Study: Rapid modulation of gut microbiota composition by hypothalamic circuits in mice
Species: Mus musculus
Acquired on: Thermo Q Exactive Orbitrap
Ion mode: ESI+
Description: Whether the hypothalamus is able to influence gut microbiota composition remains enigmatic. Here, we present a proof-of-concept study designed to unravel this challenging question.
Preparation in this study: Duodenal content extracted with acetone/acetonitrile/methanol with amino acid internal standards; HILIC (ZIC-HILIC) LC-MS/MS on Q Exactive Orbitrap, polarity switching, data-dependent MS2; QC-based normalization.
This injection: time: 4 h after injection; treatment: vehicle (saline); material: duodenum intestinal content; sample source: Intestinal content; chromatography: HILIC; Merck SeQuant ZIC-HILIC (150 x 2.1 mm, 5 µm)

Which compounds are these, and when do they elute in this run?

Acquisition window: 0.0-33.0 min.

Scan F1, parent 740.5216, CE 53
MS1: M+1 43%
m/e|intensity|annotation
53.0026|72|C3HO+
53.0390|70|C4H5+
55.0547|187|C4H7+
57.0703|243|C4H9+
65.0388|107|C5H5+
67.0545|416|C5H7+
71.0858|103|C5H11+
79.0544|286|C6H7+
81.0700|200|C6H9+
91.0543|563|C7H7+
92.0041|105|
93.0699|135|C7H9+
95.0492|232|C6H7O+
95.0857|176|C7H11+
105.0450|73|
105.0700|143|C8H9+
599.5039|999|C39H67O4+
740.5237|786|C41H75NO8P+ (precursor)
Annotation: Lipid: PE 36:4 (C41H74NO8P, [M+H]+). Sum composition; the individual chains are not resolved. tR 6.6 min.

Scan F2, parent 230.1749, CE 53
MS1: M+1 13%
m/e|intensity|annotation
58.0654|92|C3H8N+
69.0699|45|C5H9+
70.0651|95|C4H8N+
84.0810|39|
86.0965|199|C5H12N+
98.1319|35|
114.0249|39|
126.1279|346|C8H16N+
127.0193|32|
132.1021|51|C6H14NO2+ (C6H10O lost)
149.8419|34|
172.1333|999|C9H18NO2+ (C3H6O lost)
Annotation: C12H24NO3+; most likely C12H23NO3 as [M+H]+. No structure assigned. Likely class: Carboxylic acids and derivatives. Estimated probability 0.93. tR 6.4 min.
Chance of each structure for C12H23NO3 [M+H]+: 4-methyl-2-[(2-methyl-4-oxopentan-2-yl)amino]pentanoic acid, CC(=O)CC(C)(C)NC(CC(C)C)C(=O)O 0.08; CCC(C)C(NC(C)(C)CC(C)=O)C(=O)O (in silico) 0.05; none of these 0.87

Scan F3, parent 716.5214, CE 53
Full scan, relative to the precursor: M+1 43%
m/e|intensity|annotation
53.0020|65|C3HO+
55.0540|193|C4H7+
57.0696|232|C4H9+
63.9438|60|
65.0381|62|C5H5+
67.0537|652|C5H7+
69.0694|105|C5H9+
71.0849|95|C5H11+
79.0543|206|C6H7+
81.0700|427|C6H9+
83.0856|49|C6H11+
91.0543|120|C7H7+
93.0699|101|C7H9+
95.0492|66|C6H7O+
95.0856|261|C7H11+
109.1015|65|C8H13+
575.5037|999|C37H67O4+
716.5226|835|C39H75NO8P+ (precursor)
Annotation: [M+H]+ of PE 34:2, C39H74NO8P (rule-based lipid annotation). tR 6.8 min.

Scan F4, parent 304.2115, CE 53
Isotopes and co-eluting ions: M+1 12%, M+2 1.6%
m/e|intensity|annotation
54.9171|12|
55.0546|112|C4H7+
57.0339|31|
58.0654|48|C3H8N+
60.0812|78|C3H10N+
79.0546|11|
83.0856|32|
84.0809|39|
85.0285|999|C4H5O2+
91.0543|31|
92.0017|29|
97.0153|14|
97.1013|19|
103.0387|15|
125.0965|15|
144.1018|30|
236.0082|15|
304.2121|589|C15H30NO5+ (precursor)
Annotation: Fragments are those of a acylcarnitine. Mass fits CAR 8:0;O, C15H29NO5, as [M+H]+. tR 7.2 min.

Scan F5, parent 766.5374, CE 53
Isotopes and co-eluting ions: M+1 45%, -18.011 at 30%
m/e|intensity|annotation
55.0546|367|C4H7+
57.0701|100|C4H9+
65.0389|134|C5H5+
67.0545|560|C5H7+
69.0701|233|C5H9+
79.0543|450|C6H7+
81.0699|327|C6H9+
91.0543|735|C7H7+
92.0002|102|
93.0699|185|C7H9+
95.0494|266|C6H7O+
95.0856|188|C7H11+
105.0449|66|
105.0700|207|C8H9+
117.0703|65|C9H9+
119.0861|82|C9H11+
625.5193|999|C41H69O4+
766.5377|969|C43H77NO8P+ (precursor)
Annotation: Fragments are those of a phosphatidylethanolamine. Mass fits PE 38:5, C43H76NO8P, as [M+H]+. Sum composition; the individual chains are not resolved. tR 6.6 min.

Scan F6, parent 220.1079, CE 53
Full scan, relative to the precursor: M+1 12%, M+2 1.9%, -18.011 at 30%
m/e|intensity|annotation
60.0812|60|C3H10N+
68.0497|287|C4H6N+
80.0495|129|C5H6N+
81.0449|54|C4H5N2+
85.0285|320|C4H5O2+
86.0317|160|
87.0327|263|
95.0605|636|C5H7N2+
107.0607|73|C6H7N2+
108.0445|46|C6H6NO+
130.0654|54|C9H8N+ (C2H6N2O2 lost)
132.0681|89|
147.0918|80|C9H11N2+ (C2H3NO2 lost)
157.0767|69|C10H9N2+ (CH5NO2 lost)
159.0792|45|
161.0701|45|
174.1028|392|C10H12N3+ (CH2O2 lost)
202.0977|999|C11H12N3O+ (H2O lost)
Annotation: C11H14N3O2+; most likely C11H13N3O2 as [M+H]+. No structure assigned. Estimated probability 0.98. tR 7.2 min.
Chance of each structure for C11H13N3O2 [M+H]+: O=Cc1ccc(CO)n1CCc1c[nH]cn1 (in silico) 0.15; 2-(1H-imidazol-5-yl)-4-(1H-pyrrol-3-yl)butanoic acid, O=C(O)C(CCc1cc[nH]c1)c1cnc[nH]1 0.03; none of these 0.82

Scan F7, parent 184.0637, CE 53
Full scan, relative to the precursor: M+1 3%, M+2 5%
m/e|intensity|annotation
58.0655|79|C3H8N+
59.0732|23|
60.0811|337|C3H10N+
71.0726|18|
86.0963|51|C5H12N+ (H2O4S lost)
95.1004|14|
104.1071|999|C5H14NO+ (SO3 lost)
122.0302|15|
176.0659|18|
184.0640|513|C5H14NO4S+ (precursor)
Annotation: The ion is C5H14NO4S+. Likely class: Organic sulfuric acids and derivatives. Estimated probability 1.00. tR 6.4 min.

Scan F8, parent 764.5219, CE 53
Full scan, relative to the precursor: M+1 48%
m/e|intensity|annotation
55.0546|165|C4H7+
57.0702|194|C4H9+
65.0388|149|C5H5+
67.0545|520|C5H7+
79.0543|435|C6H7+
81.0700|252|C6H9+
91.0543|788|C7H7+
93.0700|175|C7H9+
95.0493|287|C6H7O+
95.0856|191|C7H11+
105.0449|78|
105.0700|209|C8H9+
115.0547|105|C9H7+
117.0697|127|C9H9+
128.0623|81|
131.0861|93|C10H11+
623.5033|949|C41H67O4+
764.5226|999|C43H75NO8P+ (precursor)
Annotation: Lipid: PE 38:6 (C43H74NO8P, [M+H]+). Only the total of carbons and double bonds is known. tR 6.6 min.

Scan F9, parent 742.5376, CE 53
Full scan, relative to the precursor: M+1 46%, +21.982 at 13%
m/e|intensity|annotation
53.0381|64|C4H5+
55.0537|383|C4H7+
55.0567|95|
65.0378|89|C5H5+
67.0534|728|C5H7+
67.0574|120|
69.0690|229|C5H9+
79.0532|294|
81.0688|496|
83.0844|87|
91.0531|209|
93.0688|193|
95.0480|128|
95.0844|301|
109.1000|91|
121.1013|67|C9H13+
601.5187|999|C39H69O4+
742.5383|924|C41H77NO8P+ (precursor)
Annotation: Level 3: PE 36:3 | C41H76NO8P | [M+H]+. Only the total of carbons and double bonds is known. tR 6.7 min.

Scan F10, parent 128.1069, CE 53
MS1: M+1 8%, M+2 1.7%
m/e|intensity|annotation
70.0653|999|C4H8N+ (C3H6O lost)
92.0005|32|
92.0064|19|
118.1379|14|
128.1072|70|C7H14NO+ (precursor)
Annotation: The ion is C7H14NO+. Estimated probability 0.98. tR 7.0 min.

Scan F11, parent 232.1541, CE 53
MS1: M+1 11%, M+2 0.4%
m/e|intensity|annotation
57.0339|38|C3H5O+
58.0654|16|C3H8N+
60.0811|72|C3H10N+
71.0492|12|C4H7O+
84.0810|24|C5H10N+
85.0285|999|C4H5O2+
144.1018|13|C7H14NO2+ (C4H8O2 lost)
173.0810|70|C8H13O4+ (C3H9N lost)
232.1544|343|C11H22NO4+ (precursor)
Annotation: [M]+ of CAR 4:0, C11H22NO4; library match, given at the level the spectrum supports. Belongs to acylcarnitine. tR 7.0 min.

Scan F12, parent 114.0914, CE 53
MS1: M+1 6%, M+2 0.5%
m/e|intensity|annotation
53.0391|21|
54.0342|80|C3H4N+ (C3H8O lost)
55.0547|30|
67.0544|17|
68.0497|24|
69.0700|115|C5H9+ (CH3NO lost)
70.0653|39|
72.0446|11|
79.0544|58|C6H7+ (H2O + NH3 lost)
80.0493|16|
81.0574|67|
86.0712|24|
92.0012|11|
94.0653|66|
95.0491|16|
96.0809|991|C6H10N+ (H2O lost)
104.0818|10|
114.0915|999|C6H12NO+ (precursor)
Annotation: C6H12NO+; most likely C6H11NO as [M+H]+. No structure assigned. Estimated probability 0.94. tR 7.2 min.
Chance of each structure for C6H11NO [M+H]+: 2-Acetylpyrrolidine, CC(=O)C1CCCN1 0.22; 2-[[(1E)-buta-1,3-dienyl]amino]ethanol, C=CC=CNCCO 0.16; none of these 0.62

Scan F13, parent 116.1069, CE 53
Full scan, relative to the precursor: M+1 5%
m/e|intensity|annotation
58.0655|999|C3H8N+ (C3H6O lost)
70.0653|123|C4H8N+ (C2H6O lost)
71.0129|49|
88.0396|64|
99.0804|81|C6H11O+ (NH3 lost)
116.1072|55|C6H14NO+ (precursor)
Annotation: The ion is C6H14NO+. Estimated probability 1.00. tR 6.9 min.

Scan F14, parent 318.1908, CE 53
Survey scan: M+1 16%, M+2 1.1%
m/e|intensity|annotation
55.0546|188|C4H7+
57.0339|56|C3H5O+
60.0447|131|C2H6NO+
60.0811|107|C3H10N+
67.0544|45|C5H7+
69.0701|78|C5H9+
83.0856|181|C6H11+
84.0809|51|C5H10N+
85.0285|999|C4H5O2+
93.0700|40|C7H9+
95.0855|32|
111.0806|67|C7H11O+
139.0755|42|C8H11O2+
144.1016|32|
157.0860|67|C8H13O3+
175.0965|62|C8H15O4+
259.1177|35|
318.1912|894|C15H28NO6+ (precursor)
Annotation: [M+H]+ of CAR 8:1;O2, C15H27NO6 (rule-based lipid annotation). Only the carbons, unsaturation and extra oxygens of the chain are known. tR 7.2 min.

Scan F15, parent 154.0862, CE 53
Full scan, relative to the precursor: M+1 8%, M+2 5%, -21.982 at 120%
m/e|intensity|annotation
50.0189|23|
67.0545|51|C5H7+ (C3H5NO2 lost)
70.0288|26|C3H4NO+ (C5H8O lost)
93.0574|24|
94.0654|40|C6H8N+ (C2H4O2 lost)
108.0810|155|C7H10N+ (CH2O2 lost)
113.0348|71|
124.0758|84|C7H10NO+ (CH2O lost)
136.0759|284|C8H10NO+ (H2O lost)
154.0864|999|C8H12NO2+ (precursor)
Annotation: C8H12NO2+; most likely C8H11NO2 as [M+H]+. No structure assigned. Likely class: Pyridines and derivatives. Estimated probability 0.98. tR 6.9 min.
Chance of each structure for C8H11NO2 [M+H]+: 4-Deoxypyridoxine, Cc1ncc(CO)c(C)c1O 0.36; 5-(hydroxymethyl)-2,6-dimethylpyridin-3-ol, Cc1nc(C)c(CO)cc1O 0.04; 4-(hydroxymethyl)-2,5-dimethylpyridin-3-ol, Cc1cnc(C)c(O)c1CO 0.03; none of these 0.57

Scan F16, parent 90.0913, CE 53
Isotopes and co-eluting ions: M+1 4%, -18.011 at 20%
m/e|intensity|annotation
56.0499|18|
57.0576|30|
70.0653|95|
72.0444|12|
72.0809|999|C4H10N+ (H2O lost)
90.0915|597|C4H12NO+ (precursor)
Annotation: The ion is C4H12NO+. Likely class: Organonitrogen compounds. Estimated probability 1.00. tR 7.0 min.

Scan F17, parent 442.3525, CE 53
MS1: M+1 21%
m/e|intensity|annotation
55.0546|37|
57.0339|59|C3H5O+
58.0654|33|
60.0811|99|C3H10N+
67.0545|47|C5H7+
69.0700|19|
79.0543|14|
81.0700|31|
83.0857|14|
84.0811|39|
85.0285|999|C4H5O2+
91.9989|18|
92.0050|39|
95.0857|26|
103.0392|12|
109.1015|14|
144.1022|27|
442.3529|769|C25H48NO5+ (precursor)
Annotation: Level 3: CAR 18:1;O | C25H47NO5 | [M+H]+. tR 6.5 min.

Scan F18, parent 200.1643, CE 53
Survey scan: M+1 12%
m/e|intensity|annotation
51.9103|103|
55.0545|157|C4H7+
58.0655|999|C3H8N+
69.0338|85|C4H5O+
83.0491|403|C5H7O+
84.0807|133|C5H10N+
85.9276|75|
92.0031|137|
101.0600|110|C5H9O2+ (C6H13N lost)
115.0156|91|
121.1013|135|C9H13+ (C2H9NO2 lost)
139.1111|116|C9H15O+ (C2H7NO lost)
142.1227|107|C8H16NO+ (C3H6O lost)
182.1541|309|C11H20NO+ (H2O lost)
200.1644|668|C11H22NO2+ (precursor)
Annotation: The ion is C11H22NO2+. Estimated probability 1.00. tR 6.2 min.

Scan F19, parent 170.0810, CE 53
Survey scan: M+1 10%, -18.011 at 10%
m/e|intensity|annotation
52.0650|24|
53.0390|32|
65.0389|30|
79.0547|108|C6H7+ (C2H5NO3 lost)
80.0499|69|
81.0575|48|
84.0449|82|
92.0012|115|
92.0068|48|
94.0655|28|
95.0496|123|
96.0811|33|C6H10N+ (C2H2O3 lost)
106.0655|90|C7H8N+ (CH2O2 + H2O lost)
123.0683|33|
124.0761|76|C7H10NO+ (CH2O2 lost)
134.0602|869|C8H8NO+ (2 H2O lost)
152.0708|999|C8H10NO2+ (H2O lost)
170.0815|191|C8H12NO3+ (precursor)
Annotation: Level 2: pyridoxine | C8H11NO3 | [M+H]+ | c1nc(C)c(O)c(CO)c1CO. Class: Pyridines and derivatives. tR 6.8 min.

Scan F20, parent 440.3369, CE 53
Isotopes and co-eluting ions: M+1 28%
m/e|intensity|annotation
55.0545|56|C4H7+
57.0338|55|C3H5O+
58.0653|40|C3H8N+
60.0811|92|C3H10N+
67.0543|83|C5H7+
69.0700|37|
79.0542|57|C6H7+
81.0700|56|C6H9+
84.0809|45|C5H10N+
85.0285|999|C4H5O2+
91.0543|31|
92.0029|63|
93.0699|20|
95.0857|31|
144.1020|35|
369.0585|18|
429.2082|19|
440.3373|842|C25H46NO5+ (precursor)
Annotation: Fragments are those of a acylcarnitine. Mass fits CAR 18:2;O, C25H45NO5, as [M+H]+. Only the carbons, unsaturation and extra oxygens of the chain are known. tR 6.5 min.

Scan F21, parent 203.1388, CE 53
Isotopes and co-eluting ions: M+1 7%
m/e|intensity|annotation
55.0545|278|C4H7+
72.0809|994|C4H10N+
86.0964|662|C5H12N+
91.9996|276|
92.0057|236|
99.1203|122|
132.1021|999|C6H14NO2+ (C3H5NO lost)
143.1179|209|C7H15N2O+ (C2H4O2 lost)
161.0787|143|
203.1393|178|C9H19N2O3+ (precursor)
Annotation: C9H19N2O3+; most likely C9H18N2O3 as [M+H]+. No structure assigned. Likely class: Carboxylic acids and derivatives. Estimated probability 0.95. tR 6.9 min.
Chance of each structure for C9H18N2O3 [M+H]+: COC(=O)C(NC(=O)C(C)N)C(C)C (in silico) 0.15; none of these 0.85

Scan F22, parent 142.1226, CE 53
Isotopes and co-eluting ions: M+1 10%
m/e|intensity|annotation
55.0545|86|C4H7+ (C4H9NO lost)
62.9292|126|
72.0809|999|C4H10N+ (C4H6O lost)
73.0649|80|C4H9O+ (C4H7N lost)
91.0852|29|
92.0012|36|
98.0964|46|C6H12N+ (C2H4O lost)
102.8885|24|
121.9664|48|
Annotation: The ion is C8H16NO+. Estimated probability 0.99. tR 6.2 min.

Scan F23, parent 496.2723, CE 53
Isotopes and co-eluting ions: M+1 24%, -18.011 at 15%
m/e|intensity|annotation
67.0544|95|C5H7+
79.0543|92|C6H7+
91.0542|179|C7H7+
93.0700|78|C7H9+
105.0701|141|C8H9+
119.0857|79|C9H11+
126.0221|197|C2H8NO3S+
128.0620|101|C10H8+•
141.0702|86|C11H9+
142.0779|87|C11H10+•
143.0856|74|C11H11+
155.0854|94|C12H11+
157.1012|107|C12H13+
169.1011|70|C13H13+
199.1484|78|C15H19+
209.1320|98|C16H17+
478.2626|140|C26H40NO5S+ (H2O lost)
496.2732|999|C26H42NO6S+ (precursor)
Annotation: Best ion formula, uncertain: C26H42NO6S+. This ion alone may not settle the call. Estimated probability 0.73. tR 6.1 min.

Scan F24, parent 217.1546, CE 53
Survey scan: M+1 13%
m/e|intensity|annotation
86.0965|999|C5H12N+
92.0029|140|
107.0584|30|
129.1048|48|
146.1177|439|C7H16NO2+ (C3H5NO lost)
157.1345|40|C8H17N2O+ (C2H4O2 lost)
177.9269|40|
217.1546|85|C10H21N2O3+ (precursor)
Annotation: C10H21N2O3+; most likely C10H20N2O3 as [M+H]+. No structure assigned. Likely class: Carboxylic acids and derivatives. Estimated probability 0.97. tR 6.4 min.

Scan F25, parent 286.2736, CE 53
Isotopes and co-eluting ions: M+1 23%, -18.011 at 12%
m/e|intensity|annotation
55.0546|262|C4H7+
56.0499|163|C3H6N+
57.0700|69|C4H9+
67.0544|109|C5H7+
69.0699|73|C5H9+
79.0543|97|C6H7+
79.9946|65|
81.0701|61|C6H9+
82.0869|62|
85.0285|439|C4H5O2+
92.0002|120|
92.0053|123|
95.0852|70|C7H11+
222.0408|66|
230.7935|77|
238.2538|95|C16H32N+ (CH4O2 lost)
268.2640|999|C17H34NO+ (H2O lost)
Annotation: C17H36NO2+; most likely C17H35NO2 as [M+H]+. No structure assigned. Estimated probability 0.94. tR 6.3 min.
Chance of each structure for C17H35NO2 [M+H]+: CCCCCCCCCCCC1CCC(O)C(CO)N1 (in silico) 0.10; none of these 0.90

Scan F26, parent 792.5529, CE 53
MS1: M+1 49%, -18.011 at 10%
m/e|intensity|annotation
55.0547|137|C4H7+
57.0703|215|C4H9+
65.0387|110|C5H5+
67.0544|394|C5H7+
71.0856|101|C5H11+
79.0543|385|C6H7+
81.0700|188|C6H9+
91.0543|730|C7H7+
93.0700|128|C7H9+
95.0492|271|C6H7O+
95.0855|99|C7H11+
105.0701|166|C8H9+
115.0544|109|C9H7+
117.0700|157|C9H9+
128.0623|96|
129.0700|99|C10H9+
651.5351|891|C43H71O4+
792.5540|999|C45H79NO8P+ (precursor)
Annotation: phosphatidylethanolamine; PE 40:6; C45H78NO8P; [M+H]+. tR 6.5 min.

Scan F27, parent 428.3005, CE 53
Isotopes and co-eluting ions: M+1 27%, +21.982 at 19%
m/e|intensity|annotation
55.0544|38|C4H7+
57.0337|58|C3H5O+
60.0812|139|C3H10N+
67.0543|92|C5H7+
79.0543|113|C6H7+
81.0699|85|C6H9+
83.0857|40|C6H11+
84.0806|57|C5H10N+
85.0285|857|C4H5O2+
91.0543|84|C7H7+
93.0697|73|C7H9+
95.0490|30|
95.0853|61|C7H11+
107.0859|30|
131.0862|27|
144.1027|31|
352.0200|27|
428.3004|999|C23H42NO6+ (precursor)
Annotation: Level 3: CAR 16:2;O2 | C23H41NO6 | [M+H]+. The places of the oxygens and of any double bond are not determined. tR 6.4 min.

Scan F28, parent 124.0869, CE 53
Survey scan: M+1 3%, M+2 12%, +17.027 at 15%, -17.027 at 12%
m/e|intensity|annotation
56.0498|92|C3H6N+ (C3H4N2 lost)
77.0915|43|
80.0492|55|C5H6N+ (CH4N2 lost)
83.0604|170|C4H7N2+ (C2H3N lost)
107.0606|79|C6H7N2+ (NH3 lost)
124.0870|999|C6H10N3+ (precursor)
Annotation: The ion is C6H10N3+. Estimated probability 1.00. tR 5.9 min.

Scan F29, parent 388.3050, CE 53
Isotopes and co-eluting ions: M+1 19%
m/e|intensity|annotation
60.0812|80|C3H10N+
85.0285|999|C4H5O2+
90.0815|72|
92.0019|241|
275.2828|90|
317.8292|90|
341.9359|80|
388.3060|853|C21H42NO5+ (precursor)
Annotation: Lipid: CAR 14:0;O (C21H41NO5, [M+H]+). The places of the oxygens and of any double bond are not determined. tR 6.9 min.
